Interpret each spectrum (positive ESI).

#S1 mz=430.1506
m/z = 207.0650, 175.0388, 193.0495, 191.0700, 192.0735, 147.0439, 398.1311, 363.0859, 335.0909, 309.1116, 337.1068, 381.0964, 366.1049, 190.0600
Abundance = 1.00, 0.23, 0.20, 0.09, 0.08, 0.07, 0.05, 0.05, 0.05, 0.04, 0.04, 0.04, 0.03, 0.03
annotation = C11H11O4+, C10H7O3+, C10H9O4+, C11H11O3+, -, C9H7O2+, -, C21H15O6+ (CH9NO2 lost), C20H15O5+ (C2H9NO3 lost), C19H17O4+ (C3H7NO4 lost), C20H17O5+ (C2H7NO3 lost), -, -, -
Call: The ion is C22H24NO8+. Observed at 289 s.

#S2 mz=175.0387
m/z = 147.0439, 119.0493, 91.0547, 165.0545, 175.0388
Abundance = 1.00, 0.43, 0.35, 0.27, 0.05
annotation = C9H7O2+ (CO lost), C8H7O+ (C2O2 lost), C7H7+ (C3O3 lost), -, precursor
Call: The ion is C10H7O3+. Observed at 289 s.

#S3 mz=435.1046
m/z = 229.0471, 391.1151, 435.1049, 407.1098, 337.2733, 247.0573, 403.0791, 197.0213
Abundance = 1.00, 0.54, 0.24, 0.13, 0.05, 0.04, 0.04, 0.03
annotation = C11H10NaO4+, C21H20NaO6+ (CO2 lost), precursor, C21H20NaO7+ (CO lost), -, -, -, -
Call: The ion is C22H20NaO8+. Observed at 288 s.

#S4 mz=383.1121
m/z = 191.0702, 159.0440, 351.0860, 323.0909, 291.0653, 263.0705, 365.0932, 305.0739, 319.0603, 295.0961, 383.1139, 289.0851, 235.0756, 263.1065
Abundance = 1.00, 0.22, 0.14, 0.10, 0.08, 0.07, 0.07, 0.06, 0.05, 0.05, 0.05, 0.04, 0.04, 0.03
annotation = C11H11O3+ (C10H8O4 lost), C10H7O2+, C20H15O6+ (CH4O lost), C19H15O5+ (C2H4O2 lost), C18H11O4+ (C3H8O3 lost), C17H11O3+ (C4H8O4 lost), -, -, C19H11O5+ (C2H8O2 lost), C18H15O4+ (C3H4O3 lost), precursor, -, C16H11O2+ (C5H8O5 lost), -
Call: The ion is C21H19O7+. Observed at 289 s.

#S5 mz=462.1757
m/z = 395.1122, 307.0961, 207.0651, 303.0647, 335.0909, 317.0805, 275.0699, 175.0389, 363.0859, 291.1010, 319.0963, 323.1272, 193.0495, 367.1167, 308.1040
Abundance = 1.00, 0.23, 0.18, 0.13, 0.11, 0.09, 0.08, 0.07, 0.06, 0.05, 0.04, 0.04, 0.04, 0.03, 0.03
annotation = C22H19O7+ (CH9NO2 lost), -, C11H11O4+, -, C20H15O5+ (C3H13NO4 lost), C20H13O4+ (C3H15NO5 lost), -, C10H7O3+, C21H15O6+ (C2H13NO3 lost), -, C20H15O4+ (C3H13NO5 lost), C20H19O4+ (C3H9NO5 lost), C10H9O4+, -, -
Call: Likely formula C23H24O9 ([M+NH4]+, ion C23H28NO9+). Observed at 287 s.

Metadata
Species: Stachytarpheta cayennensis
MS platform: Q Exactive
Run details: extract: methanol-water (4:1); latitude and longitude as deposited: 21.63 N, 158.04 W; method: C18 reverse phase, positive mode, Q Exactive; material: plant
Dataset: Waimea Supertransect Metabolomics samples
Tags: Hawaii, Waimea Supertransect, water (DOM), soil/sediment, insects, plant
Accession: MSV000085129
